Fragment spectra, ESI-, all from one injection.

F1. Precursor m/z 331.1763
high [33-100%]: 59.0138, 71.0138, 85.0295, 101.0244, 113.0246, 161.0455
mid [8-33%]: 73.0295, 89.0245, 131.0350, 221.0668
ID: Likely formula C16H28O7 ([M-H]-, ion C16H27O7-). Class: Prenol lipids. CE 27.5.
Assigned peaks: 221.0668: C8H13O7- | 161.0455: C6H9O5- | 131.0350: C5H7O4- | 113.0246: C5H5O3- | 101.0244: C4H5O3- | 89.0245: C3H5O3- | 85.0295: C4H5O2- | 73.0295: C3H5O2- | 71.0138: C3H3O2- | 59.0138: C2H3O2-

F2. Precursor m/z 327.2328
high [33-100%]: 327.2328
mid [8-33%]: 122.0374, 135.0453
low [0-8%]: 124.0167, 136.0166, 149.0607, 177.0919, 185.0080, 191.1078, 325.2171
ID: Likely formula C22H32O2 ([M-H]-, ion C22H31O2-). Class: Phenols. CE 27.5.
Assigned peaks: 327.2328: C22H31O2- (precursor) | 191.1078: C12H15O2- | 177.0919: C11H13O2- | 149.0607: C9H9O2- | 135.0453: C8H7O2- | 122.0374: C7H6O2-•

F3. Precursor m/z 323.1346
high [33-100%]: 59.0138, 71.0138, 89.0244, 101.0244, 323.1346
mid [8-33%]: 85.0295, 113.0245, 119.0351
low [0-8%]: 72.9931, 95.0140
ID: Composition C13H23O9-; not identified further. CE 27.5.
Assigned peaks: 323.1346: C13H23O9- (precursor) | 119.0351: C4H7O4- | 113.0245: C5H5O3- | 101.0244: C4H5O3- | 95.0140: C5H3O2- | 89.0244: C3H5O3- | 85.0295: C4H5O2- | 72.9931: C2HO3- | 71.0138: C3H3O2- | 59.0138: C2H3O2-

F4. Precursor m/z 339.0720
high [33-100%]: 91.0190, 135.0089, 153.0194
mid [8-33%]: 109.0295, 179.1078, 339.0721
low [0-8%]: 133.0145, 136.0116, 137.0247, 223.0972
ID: Likely formula C15H16O9 ([M-H]-, ion C15H15O9-). CE 27.5.
Assigned peaks: 339.0721: C15H15O9- (precursor) | 153.0194: C7H5O4- | 109.0295: C6H5O2-

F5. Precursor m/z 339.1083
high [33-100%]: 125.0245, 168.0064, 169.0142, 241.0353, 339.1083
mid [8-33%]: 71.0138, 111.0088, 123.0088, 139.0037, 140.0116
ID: Likely formula C16H20O8 ([M-H]-, ion C16H19O8-). Class: Benzene and substituted derivatives. CE 27.5.
Assigned peaks: 339.1083: C16H19O8- (precursor) | 241.0353: C10H9O7- (loss of C6H10O) | 169.0142: C7H5O5- | 168.0064: C7H4O5-• | 140.0116: C6H4O4-• | 125.0245: C6H5O3- | 111.0088: C5H3O3- | 71.0138: C3H3O2-

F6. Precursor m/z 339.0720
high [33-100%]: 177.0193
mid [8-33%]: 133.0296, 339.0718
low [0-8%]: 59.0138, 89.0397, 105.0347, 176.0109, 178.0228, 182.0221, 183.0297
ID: Esculin, C15H16O9, [M-H]-, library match (level 2). SMILES O=c1ccc2cc(OC3OC(CO)C(O)C(O)C3O)c(O)cc2o1 Alternative with the same formula: Cichoriin (O=c1ccc2cc(O)c(OC3OC(CO)C(O)C(O)C3O)cc2o1). Class: Phenylpropanoids and polyketides / Coumarins and derivatives. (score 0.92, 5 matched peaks). CE 27.5.
Assigned peaks: 339.0718: C15H15O9- (precursor) | 177.0193: C9H5O4- | 133.0296: C8H5O2- | 105.0347: C7H5O-

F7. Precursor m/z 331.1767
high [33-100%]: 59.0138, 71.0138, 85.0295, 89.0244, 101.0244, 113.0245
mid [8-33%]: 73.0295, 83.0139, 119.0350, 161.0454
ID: Likely formula C16H28O7 ([M-H]-, ion C16H27O7-). Class: Prenol lipids. CE 27.5.
Assigned peaks: 161.0454: C6H9O5- | 119.0350: C4H7O4- | 113.0245: C5H5O3- | 101.0244: C4H5O3- | 89.0244: C3H5O3- | 85.0295: C4H5O2- | 83.0139: C4H3O2- | 73.0295: C3H5O2- | 71.0138: C3H3O2- | 59.0138: C2H3O2-

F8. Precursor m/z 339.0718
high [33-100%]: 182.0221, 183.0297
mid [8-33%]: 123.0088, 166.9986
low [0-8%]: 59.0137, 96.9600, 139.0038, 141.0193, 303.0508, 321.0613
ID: Tentative composition C15H15O9-. CE 27.5.
Assigned peaks: 183.0297: C8H7O5- | 182.0221: C8H6O5-•

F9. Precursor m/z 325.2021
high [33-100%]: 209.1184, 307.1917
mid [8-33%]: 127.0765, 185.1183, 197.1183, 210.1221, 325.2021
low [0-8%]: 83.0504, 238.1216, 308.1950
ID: Likely formula C18H30O5 ([M-H]-, ion C18H29O5-). CE 27.5.
Assigned peaks: 325.2021: C18H29O5- (precursor) | 307.1917: C18H27O4- (loss of H2O) | 209.1184: C12H17O3- | 197.1183: C11H17O3- | 185.1183: C10H17O3- | 127.0765: C7H11O2- | 83.0504: C5H7O-

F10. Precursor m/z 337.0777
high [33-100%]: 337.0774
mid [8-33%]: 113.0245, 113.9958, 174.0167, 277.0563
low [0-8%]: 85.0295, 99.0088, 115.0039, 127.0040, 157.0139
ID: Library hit: ascorbyl glucoside; C12H18O11; [M-H]-; O=C1OC(C(O)CO)C(O)=C1OC1OC(CO)C(O)C(O)C1O. Regioisomers cannot be ruled out by MS2. Compound class: Lipids and lipid-like molecules / Fatty Acyls. CE 27.5.
Assigned peaks: 337.0774: C12H17O11- (precursor) | 277.0563: C10H13O9- (loss of C2H4O2) | 174.0167: C6H6O6-• | 157.0139: C6H5O5- | 127.0040: C5H3O4- | 115.0039: C4H3O4- | 113.9958: C4H2O4-• | 113.0245: C5H5O3- | 99.0088: C4H3O3- | 85.0295: C4H5O2-

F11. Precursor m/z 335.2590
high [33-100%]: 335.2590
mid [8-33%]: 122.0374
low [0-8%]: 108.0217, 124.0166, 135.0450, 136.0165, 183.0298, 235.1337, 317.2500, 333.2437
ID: Likely formula C21H36O3 ([M-H]-, ion C21H35O3-). CE 27.5.
Assigned peaks: 335.2590: C21H35O3- (precursor) | 317.2500: C21H33O2- (loss of H2O) | 135.0450: C8H7O2- | 122.0374: C7H6O2-• | 108.0217: C6H4O2-•

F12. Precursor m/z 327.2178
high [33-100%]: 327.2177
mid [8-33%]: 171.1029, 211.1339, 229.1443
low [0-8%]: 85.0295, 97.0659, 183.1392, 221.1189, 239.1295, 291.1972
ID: [M-H]- of FA 18:2;O3, C18H32O5; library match, given at the level the spectrum supports. Compound class: fatty acid. CE 27.5.
Assigned peaks: 327.2177: C18H31O5- (precursor) | 291.1972: C18H27O3- (loss of 2 H2O) | 239.1295: C13H19O4- (loss of C5H12O) | 229.1443: C12H21O4- (loss of C6H10O) | 211.1339: C12H19O3- | 183.1392: C11H19O2- | 171.1029: C9H15O3- | 97.0659: C6H9O- | 85.0295: C4H5O2-

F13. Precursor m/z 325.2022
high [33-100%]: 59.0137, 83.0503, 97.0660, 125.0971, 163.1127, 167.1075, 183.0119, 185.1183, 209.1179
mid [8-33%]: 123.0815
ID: Likely formula C18H30O5 ([M-H]-, ion C18H29O5-). CE 27.5.
Assigned peaks: 209.1179: C12H17O3- | 185.1183: C10H17O3- | 167.1075: C10H15O2- | 163.1127: C11H15O- | 125.0971: C8H13O- | 123.0815: C8H11O- | 97.0660: C6H9O- | 83.0503: C5H7O- | 59.0137: C2H3O2-

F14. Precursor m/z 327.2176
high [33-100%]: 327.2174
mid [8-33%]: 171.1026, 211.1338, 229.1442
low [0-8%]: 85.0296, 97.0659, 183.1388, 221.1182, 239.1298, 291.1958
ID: Lipid FA 18:2;O3 (C18H32O5, [M-H]-), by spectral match. Compound class: fatty acid. CE 27.5.
Assigned peaks: 327.2174: C18H31O5- (precursor) | 239.1298: C13H19O4- (loss of C5H12O) | 229.1442: C12H21O4- (loss of C6H10O) | 211.1338: C12H19O3- | 183.1388: C11H19O2- | 171.1026: C9H15O3- | 97.0659: C6H9O- | 85.0296: C4H5O2-

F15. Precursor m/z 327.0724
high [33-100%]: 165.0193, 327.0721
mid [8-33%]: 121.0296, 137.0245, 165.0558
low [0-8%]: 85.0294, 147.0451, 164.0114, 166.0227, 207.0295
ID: Likely formula C14H16O9 ([M-H]-, ion C14H15O9-). Class: Organooxygen compounds. CE 27.5.
Assigned peaks: 327.0721: C14H15O9- (precursor) | 165.0558: C9H9O3- | 165.0193: C8H5O4- | 147.0451: C9H7O2- | 137.0245: C7H5O3- | 121.0296: C7H5O2-

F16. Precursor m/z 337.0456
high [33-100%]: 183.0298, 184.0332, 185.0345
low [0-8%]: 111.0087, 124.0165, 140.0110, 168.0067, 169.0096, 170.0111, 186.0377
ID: Unknown. CE 27.5.

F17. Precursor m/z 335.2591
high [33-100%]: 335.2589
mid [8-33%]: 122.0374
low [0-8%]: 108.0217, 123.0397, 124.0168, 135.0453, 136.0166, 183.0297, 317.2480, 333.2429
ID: Likely formula C21H36O3 ([M-H]-, ion C21H35O3-). CE 27.5.
Assigned peaks: 335.2589: C21H35O3- (precursor) | 135.0453: C8H7O2- | 122.0374: C7H6O2-• | 108.0217: C6H4O2-•

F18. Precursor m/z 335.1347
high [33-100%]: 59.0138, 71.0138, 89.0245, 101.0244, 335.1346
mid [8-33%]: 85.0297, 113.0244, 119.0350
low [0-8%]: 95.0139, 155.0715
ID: Composition C14H23O9-; not identified further. CE 27.5.
Assigned peaks: 335.1346: C14H23O9- (precursor) | 155.0715: C8H11O3- | 119.0350: C4H7O4- | 113.0244: C5H5O3- | 101.0244: C4H5O3- | 95.0139: C5H3O2- | 89.0245: C3H5O3- | 85.0297: C4H5O2- | 71.0138: C3H3O2- | 59.0138: C2H3O2-

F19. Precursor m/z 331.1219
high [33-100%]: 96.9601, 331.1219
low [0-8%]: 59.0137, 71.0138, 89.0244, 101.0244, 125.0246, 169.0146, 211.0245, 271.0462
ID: Likely formula C15H24O6S ([M-H]-, ion C15H23O6S-). CE 27.5.
Assigned peaks: 331.1219: C15H23O6S- (precursor) | 211.0245: C9H7O6- | 169.0146: C7H5O5- | 101.0244: C4H5O3- | 96.9601: HO4S- | 89.0244: C3H5O3- | 71.0138: C3H3O2- | 59.0137: C2H3O2-

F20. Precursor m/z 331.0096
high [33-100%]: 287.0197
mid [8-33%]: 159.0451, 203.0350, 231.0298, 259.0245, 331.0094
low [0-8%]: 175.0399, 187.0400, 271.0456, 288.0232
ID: Likely formula C15H8O9 ([M-H]-, ion C15H7O9-). CE 27.5.
Assigned peaks: 331.0094: C15H7O9- (precursor) | 259.0245: C13H7O6- (loss of C2O3) | 231.0298: C12H7O5- (loss of C3O4)

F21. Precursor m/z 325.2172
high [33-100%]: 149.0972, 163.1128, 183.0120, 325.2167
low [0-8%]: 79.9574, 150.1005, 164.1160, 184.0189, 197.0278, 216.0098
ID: Likely formula C22H30O2 ([M-H]-, ion C22H29O2-). CE 27.5.
Possible structures for C22H30O2 [M-H]- (probability): 19% Cc1cc(Cc2cc(C)cc(C(C)(C)C)c2O)c(O)c(C(C)C)c1 | 5% Cc1cc(Cc2cccc(C(C)(C)C)c2O)c(O)c(C(C)(C)C)c1 | 4% Cc1cc(Cc2cc(C(C)(C)C)ccc2O)c(O)c(C(C)(C)C)c1 | 3% Cc1cc(O)c(C(C)C)cc1Cc1cc(C(C)(C)C)c(O)cc1C | 3% Cc1cc(C(C)(C)C)cc(Cc2cc(C(C)(C)C)ccc2O)c1O (in silico) | 66% none of these
Assigned peaks: 325.2167: C22H29O2- (precursor) | 163.1128: C11H15O- | 149.0972: C10H13O-

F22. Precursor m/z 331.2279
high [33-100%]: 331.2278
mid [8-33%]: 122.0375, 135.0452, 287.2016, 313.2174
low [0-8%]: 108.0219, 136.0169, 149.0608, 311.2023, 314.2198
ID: Likely formula C21H32O3 ([M-H]-, ion C21H31O3-). CE 27.5.
Possible structures for C21H32O3 [M-H]- (probability): 12% CC(O)CC=CCC=CCCCCCCCc1cccc(O)c1O (in silico) | 88% none of these
Assigned peaks: 331.2278: C21H31O3- (precursor) | 313.2174: C21H29O2- (loss of H2O) | 287.2016: C19H27O2- (loss of C2H4O) | 149.0608: C9H9O2- | 136.0169: C7H4O3-• | 135.0452: C8H7O2- | 122.0375: C7H6O2-• | 108.0219: C6H4O2-•

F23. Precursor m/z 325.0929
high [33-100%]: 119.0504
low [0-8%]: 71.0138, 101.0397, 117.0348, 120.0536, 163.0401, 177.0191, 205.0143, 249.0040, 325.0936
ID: Likely formula C15H18O8 ([M-H]-, ion C15H17O8-). CE 27.5.
Possible structures for C15H18O8 [M-H]- (probability): 25% O=C(O)C(=Cc1ccccc1)OC1OC(CO)C(O)C(O)C1O | 3% C=C(C(=O)O)c1ccc(OC2OC(CO)C(O)C(O)C2O)cc1 | 72% none of these
Assigned peaks: 325.0936: C15H17O8- (precursor) | 163.0401: C9H7O3- | 119.0504: C8H7O- | 101.0397: C8H5-

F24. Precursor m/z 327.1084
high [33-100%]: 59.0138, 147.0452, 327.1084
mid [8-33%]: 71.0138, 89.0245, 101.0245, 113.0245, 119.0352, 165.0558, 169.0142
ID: Likely formula C15H20O8 ([M-H]-, ion C15H19O8-). CE 27.5.
Possible structures for C15H20O8 [M-H]- (probability): 22% O=C(O)C(Cc1ccccc1)OC1OC(CO)C(O)C(O)C1O (in silico) | 78% none of these
Assigned peaks: 327.1084: C15H19O8- (precursor) | 169.0142: C7H5O5- | 165.0558: C9H9O3- | 147.0452: C9H7O2- | 119.0352: C4H7O4- | 113.0245: C5H5O3- | 101.0245: C4H5O3- | 89.0245: C3H5O3- | 71.0138: C3H3O2- | 59.0138: C2H3O2-

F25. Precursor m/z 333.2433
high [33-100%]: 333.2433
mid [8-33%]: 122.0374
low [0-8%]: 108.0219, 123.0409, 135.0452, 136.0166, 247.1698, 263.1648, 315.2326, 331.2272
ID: Likely formula C21H34O3 ([M-H]-, ion C21H33O3-). CE 27.5.
Assigned peaks: 333.2433: C21H33O3- (precursor) | 315.2326: C21H31O2- (loss of H2O) | 263.1648: C16H23O3- (loss of C5H10) | 247.1698: C16H23O2- (loss of C5H10O) | 136.0166: C7H4O3-• | 135.0452: C8H7O2- | 122.0374: C7H6O2-• | 108.0219: C6H4O2-•

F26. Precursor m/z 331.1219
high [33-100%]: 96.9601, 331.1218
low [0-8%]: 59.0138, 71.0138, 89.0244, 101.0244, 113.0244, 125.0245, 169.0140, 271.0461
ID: Likely formula C15H24O6S ([M-H]-, ion C15H23O6S-). CE 27.5.
Assigned peaks: 331.1218: C15H23O6S- (precursor) | 101.0244: C4H5O3- | 96.9601: HO4S- | 89.0244: C3H5O3- | 71.0138: C3H3O2- | 59.0138: C2H3O2-

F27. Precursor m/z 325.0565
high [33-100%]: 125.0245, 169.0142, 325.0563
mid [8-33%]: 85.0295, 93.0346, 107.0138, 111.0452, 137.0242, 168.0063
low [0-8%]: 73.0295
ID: Likely formula C14H14O9 ([M-H]-, ion C14H13O9-). Class: Benzene and substituted derivatives. CE 27.5.
Possible structures for C14H14O9 [M-H]- (probability): 21% 5-Galloylshikimic acid, O=C(O)C1=CC(O)C(O)C(OC(=O)c2cc(O)c(O)c(O)c2)C1 | 7% O=C(O)C1=CC(O)C(OC(=O)c2cc(O)c(O)c(O)c2)C(O)C1 | 72% none of these
Assigned peaks: 325.0563: C14H13O9- (precursor) | 169.0142: C7H5O5- | 168.0063: C7H4O5-• | 137.0242: C7H5O3- | 125.0245: C6H5O3- | 111.0452: C6H7O2- | 93.0346: C6H5O- | 85.0295: C4H5O2- | 73.0295: C3H5O2-

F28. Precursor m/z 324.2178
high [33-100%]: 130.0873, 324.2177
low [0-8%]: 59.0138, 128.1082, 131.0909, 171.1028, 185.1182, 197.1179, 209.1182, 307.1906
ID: Composition C18H30NO4-; not identified further. Class: Carboxylic acids and derivatives. CE 27.5.
Assigned peaks: 324.2177: C18H30NO4- (precursor) | 209.1182: C12H17O3- | 130.0873: C6H12NO2-

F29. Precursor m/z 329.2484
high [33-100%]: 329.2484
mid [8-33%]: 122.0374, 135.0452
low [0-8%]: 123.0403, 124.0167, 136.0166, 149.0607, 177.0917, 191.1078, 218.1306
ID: Likely formula C22H34O2 ([M-H]-, ion C22H33O2-). Class: Phenols. CE 27.5.
Assigned peaks: 329.2484: C22H33O2- (precursor) | 191.1078: C12H15O2- | 177.0917: C11H13O2- | 149.0607: C9H9O2- | 135.0452: C8H7O2- | 122.0374: C7H6O2-•

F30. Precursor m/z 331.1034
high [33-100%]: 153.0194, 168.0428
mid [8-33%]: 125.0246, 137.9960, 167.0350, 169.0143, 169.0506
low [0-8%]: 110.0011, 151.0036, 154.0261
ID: Composition C14H19O9-; not identified further. Class: Organooxygen compounds. CE 27.5.
Assigned peaks: 169.0506: C8H9O4- | 169.0143: C7H5O5- | 168.0428: C8H8O4-• | 167.0350: C8H7O4- | 153.0194: C7H5O4- | 125.0246: C6H5O3-

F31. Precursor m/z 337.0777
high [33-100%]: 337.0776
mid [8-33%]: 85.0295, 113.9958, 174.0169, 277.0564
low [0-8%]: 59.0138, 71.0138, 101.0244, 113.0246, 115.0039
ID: [M-H]-, C12H18O11, O=C1OC(C(O)CO)C(O)=C1OC1OC(CO)C(O)C(O)C1O, ascorbyl glucoside [level 2] Regioisomers cannot be ruled out by MS2. Belongs to Fatty Acyls. CE 27.5.
Assigned peaks: 337.0776: C12H17O11- (precursor) | 277.0564: C10H13O9- (loss of C2H4O2) | 174.0169: C6H6O6-• | 115.0039: C4H3O4- | 113.9958: C4H2O4-• | 113.0246: C5H5O3- | 101.0244: C4H5O3- | 85.0295: C4H5O2- | 71.0138: C3H3O2- | 59.0138: C2H3O2-

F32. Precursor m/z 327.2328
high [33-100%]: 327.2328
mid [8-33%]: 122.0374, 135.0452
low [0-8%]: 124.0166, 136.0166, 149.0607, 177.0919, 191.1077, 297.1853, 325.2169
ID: Likely formula C22H32O2 ([M-H]-, ion C22H31O2-). Class: Phenols. CE 27.5.
Assigned peaks: 327.2328: C22H31O2- (precursor) | 191.1077: C12H15O2- | 177.0919: C11H13O2- | 149.0607: C9H9O2- | 135.0452: C8H7O2- | 122.0374: C7H6O2-•

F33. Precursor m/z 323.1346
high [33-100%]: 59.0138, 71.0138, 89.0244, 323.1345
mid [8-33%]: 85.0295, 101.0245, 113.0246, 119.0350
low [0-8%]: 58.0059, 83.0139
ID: Likely formula C13H24O9 ([M-H]-, ion C13H23O9-). CE 27.5.
Assigned peaks: 323.1345: C13H23O9- (precursor) | 119.0350: C4H7O4- | 113.0246: C5H5O3- | 101.0245: C4H5O3- | 89.0244: C3H5O3- | 85.0295: C4H5O2- | 71.0138: C3H3O2- | 59.0138: C2H3O2-

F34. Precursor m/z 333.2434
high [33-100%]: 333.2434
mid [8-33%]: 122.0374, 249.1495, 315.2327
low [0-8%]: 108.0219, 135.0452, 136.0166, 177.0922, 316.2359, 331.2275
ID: Likely formula C21H34O3 ([M-H]-, ion C21H33O3-). CE 27.5.
Assigned peaks: 333.2434: C21H33O3- (precursor) | 315.2327: C21H31O2- (loss of H2O) | 249.1495: C15H21O3- (loss of C6H12) | 177.0922: C11H13O2- | 136.0166: C7H4O3-• | 135.0452: C8H7O2- | 122.0374: C7H6O2-• | 108.0219: C6H4O2-•

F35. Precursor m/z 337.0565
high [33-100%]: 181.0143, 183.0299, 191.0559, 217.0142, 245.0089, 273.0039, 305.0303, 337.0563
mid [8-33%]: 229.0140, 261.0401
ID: Composition C15H13O9-; not identified further. CE 27.5.
Assigned peaks: 337.0563: C15H13O9- (precursor) | 305.0303: C14H9O8- (loss of CH4O) | 261.0401: C13H9O6- (loss of C2H4O3) | 183.0299: C8H7O5- | 181.0143: C8H5O5-

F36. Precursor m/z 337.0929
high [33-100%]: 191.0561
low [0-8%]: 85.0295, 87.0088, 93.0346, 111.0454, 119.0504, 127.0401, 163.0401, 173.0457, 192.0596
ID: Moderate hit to 1,3,4-trihydroxy-5-[(E)-3-(4-hydroxyphenyl)prop-2-enoyl]oxycyclohexane-1-carboxylic acid, O=C(C=Cc1ccc(O)cc1)OC1CC(O)(C(=O)O)CC(O)C1O; C16H18O8 as [M-H]-. The formula is firmer than the structure. Class: Organooxygen compounds. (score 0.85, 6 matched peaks). CE 27.5.
Assigned peaks: 191.0561: C7H11O6- | 173.0457: C7H9O5- | 163.0401: C9H7O3- | 111.0454: C6H7O2- | 93.0346: C6H5O-

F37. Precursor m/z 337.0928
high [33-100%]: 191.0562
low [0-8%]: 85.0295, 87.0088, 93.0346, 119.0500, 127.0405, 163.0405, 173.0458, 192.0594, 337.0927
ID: [M-H]- of 1,3,4-trihydroxy-5-[(E)-3-(4-hydroxyphenyl)prop-2-enoyl]oxycyclohexane-1-carboxylic acid (C16H18O8); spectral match. OC(=O)C1(O)CC(O)C(O)C(OC(=O)C=Cc2ccc(O)cc2)C1. Class: Organooxygen compounds. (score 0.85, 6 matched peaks). CE 27.5.
Assigned peaks: 337.0927: C16H17O8- (precursor) | 191.0562: C7H11O6- quinate | 173.0458: C7H9O5- | 163.0405: C9H7O3- coumarate | 93.0346: C6H5O-

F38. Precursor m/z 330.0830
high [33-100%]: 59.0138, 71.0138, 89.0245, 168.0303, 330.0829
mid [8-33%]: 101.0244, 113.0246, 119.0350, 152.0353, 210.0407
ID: Likely formula C13H17NO9 ([M-H]-, ion C13H16NO9-). CE 27.5.
Possible structures for C13H17NO9 [M-H]- (probability): 15% O=[N+]([O-])c1ccc(O)c(COC2OC(CO)C(O)C(O)C2O)c1 (in silico) | 85% none of these
Assigned peaks: 330.0829: C13H16NO9- (precursor) | 210.0407: C9H8NO5- | 168.0303: C7H6NO4- | 152.0353: C7H6NO3- | 119.0350: C4H7O4- | 113.0246: C5H5O3- | 101.0244: C4H5O3- | 89.0245: C3H5O3- | 71.0138: C3H3O2- | 59.0138: C2H3O2-

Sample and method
Organism listed for the study: Toxicodendron succedaneum
MS platform: Q Exactive
Project: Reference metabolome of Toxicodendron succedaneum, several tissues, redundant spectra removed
